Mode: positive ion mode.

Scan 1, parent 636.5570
> 30 %: 601.520 [C39H69O4+ loss of H2O + NH3], 339.290 [C21H39O3+], 337.274 [C21H37O3+] | 5–30 %: 628.964, 573.811, 519.525, 501.915, 360.250, 311.258 [C19H35O3+], 182.973, 100.857, 95.085 [C7H11+]
ID: Lipid: DG 18:1_18:2 (C39H70O5, [M+NH4]+).

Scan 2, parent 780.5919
> 30 %: 391.321 [C25H43O3+] | 5–30 %: 390.277 [C20H41NO4P+], 95.086 [C7H11+], 81.070 [C6H9+] | ≤ 5 %: 639.570, 389.307, 317.283, 292.301, 149.132, 135.117, 123.117, 121.101, 116.144, 109.101 [C8H13+], 107.086, 97.102, 93.070, 83.086, 79.055, 69.070, 67.055 [C5H7+]
ID: Composition C45H83NO7P+; not identified further. Likely class: Glycerophospholipids. (p = 0.98).

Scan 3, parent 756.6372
> 30 %: 392.325, 264.269 [C18H34N+] | 5–30 %: 738.615, 576.572 [C38H74NO2+], 558.561 [C38H72NO+], 393.331, 391.318, 365.298, 365.263, 364.297 [C23H40O3+•], 363.289 [C23H39O3+], 282.280 [C18H36NO+], 252.269 [C17H34N+], 236.238 [C16H30N+], 81.070 [C6H9+] | ≤ 5 %: 574.487, 507.182, 444.997, 394.298, 366.262, 364.254, 312.328, 292.299, 136.121, 135.116, 123.117, 109.101, 107.086, 97.101, 95.086, 67.055, 57.070
ID: hexosylceramide; HexCer 18:1;O2/20:0; C44H85NO8; [M+H]+.

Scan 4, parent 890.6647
> 30 %: 184.074 [C5H15NO4P+] | 5–30 %: 792.536 | ≤ 5 %: 790.545, 685.582, 542.979, 345.284, 272.904, 258.950, 81.952
ID: Lipid: PC 44:6 (C52H92NO8P, [M+H]+).

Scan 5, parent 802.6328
> 30 %: 184.073 [C5H15NO4P+] | ≤ 5 %: 802.631 [precursor], 164.008
ID: Ion C45H89NO8P+, likely [M+H]+ of C45H88NO8P; structure open. Likely class: Glycerophospholipids. (p = 1.00).

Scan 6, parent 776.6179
> 30 %: 184.074 [C5H15NO4P+] | 5–30 %: 164.009 | ≤ 5 %: 776.610 [precursor], 733.512, 696.765, 546.761, 447.531, 293.814, 291.280, 169.099, 129.121, 64.043
ID: Lipid: PC 35:0 (C43H86NO8P, [M+H]+).

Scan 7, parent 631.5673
> 30 %: 631.567 [precursor] | 5–30 %: 265.252, 215.983, 111.117 [C8H15+], 107.883, 99.918, 97.101 [C7H13+], 95.086 [C7H11+], 93.090, 87.982, 83.891, 83.086 [C6H11+], 81.070 [C6H9+], 69.070 [C5H9+], 67.054 [C5H7+], 55.083
ID: Composition C41H75O4+; not identified further. (p = 1.00).

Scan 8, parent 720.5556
> 30 %: 579.534 [C37H71O4+] | 5–30 %: 184.074 [C5H15NO4P+] | ≤ 5 %: 574.854, 516.673, 256.097, 240.738, 136.131, 128.167, 79.062, 59.061, 59.049
ID: Composition C39H79NO8P+; not identified further. (p = 1.00).

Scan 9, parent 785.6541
> 30 %: 184.074 [C5H15NO4P+] | ≤ 5 %: 644.573, 86.097
ID: [M+H]+ of SM 40:2;O2, C45H89N2O6P. (p = 0.91).

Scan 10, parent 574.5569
> 30 %: 262.253 [C18H32N+] | 5–30 %: 280.263 [C18H34NO+], 264.269 [C18H34N+], 250.254 [C17H32N+] | ≤ 5 %: 574.553 [precursor], 544.542, 505.679, 497.142, 378.857, 283.262, 205.944, 162.133, 159.992, 154.184, 94.017, 50.013
ID: Ion C38H72NO2+, likely [M+H-H2O]+ of C38H73NO3; structure open. (p = 0.96).

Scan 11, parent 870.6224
> 30 %: 685.613 [C45H81O4+] | 5–30 %: 774.380, 532.308, 416.153, 273.751, 244.306, 226.229, 110.903, 97.101 [C7H13+], 95.086 [C7H11+]
ID: Level 3: PS 42:3 | C48H88NO10P | [M+H]+.

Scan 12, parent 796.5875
> 30 %: 184.073 [C5H15NO4P+] | ≤ 5 %: 655.566 [C43H75O4+], 369.337, 86.096
ID: Ion C45H83NO8P+, likely [M+H]+ of C45H82NO8P; structure open. Likely class: Glycerophospholipids. (p = 1.00).

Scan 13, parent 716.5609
> 30 %: 339.290 [C21H39O3+], 325.273 [C20H37O3+] | 5–30 %: 638.620, 449.873, 378.276 [C19H41NO4P+], 353.306 [C22H41O3+], 306.959, 226.945, 150.198, 97.101 [C7H13+], 87.940
ID: Ion C40H79NO7P+, likely [M+H]+ of C40H78NO7P; structure open. Likely class: Glycerophospholipids. (p = 0.96).

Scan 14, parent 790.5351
> 30 %: 184.073 [C5H15NO4P+] | 5–30 %: 790.529, 262.253 [C18H32N+], 186.078, 185.077 | ≤ 5 %: 658.520, 167.980, 86.097, 74.097
ID: Ion formula probably C45H77NO8P+.

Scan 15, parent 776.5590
> 30 %: 184.074 | 5–30 %: 733.516 [C41H75NaO7P+ loss of C2H5N], 164.008 [C2H8NNaO4P+] | ≤ 5 %: 635.536 [C41H72NaO3+], 185.078, 120.966
ID: Composition C43H80NNaO7P+; not identified further. Likely class: Glycerophospholipids. This ion alone may not settle the call. (p = 0.98).

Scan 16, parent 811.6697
> 30 %: 184.074 [C5H15NO4P+] | ≤ 5 %: 86.097
ID: [M+H]+ of SM 42:3;O2, C47H91N2O6P. (p = 1.00).

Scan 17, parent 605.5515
> 30 %: 605.550 [precursor] | 5–30 %: 297.819, 265.253 [C18H33O+], 109.101 [C8H13+], 97.102 [C7H13+], 95.086 [C7H11+], 85.102 [C6H13+], 83.086 [C6H11+], 81.070 [C6H9+], 71.086 [C5H11+], 69.070 [C5H9+], 67.054 [C5H7+], 57.070 [C4H9+] | ≤ 5 %: 130.828
ID: Ion formula probably C39H73O4+. Likely class: Glycerolipids. (p = 0.83).

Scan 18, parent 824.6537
> 30 %: 184.074 [C5H15NO4P+] | 5–30 %: 683.592 | ≤ 5 %: 824.653 [precursor], 689.208, 407.878, 396.353, 207.780, 130.104
ID: Lipid: PC O-40:4 (C48H90NO7P, [M+H]+).

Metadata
Source: Homo sapiens
Mass spectrometer: Thermo Q Exactive Orbitrap
Method: positive polarity, reversed-phase C18
Extract: butanol-methanol (1:1)
Strain: LNCaP AI
Material: LNCaP AI cells
This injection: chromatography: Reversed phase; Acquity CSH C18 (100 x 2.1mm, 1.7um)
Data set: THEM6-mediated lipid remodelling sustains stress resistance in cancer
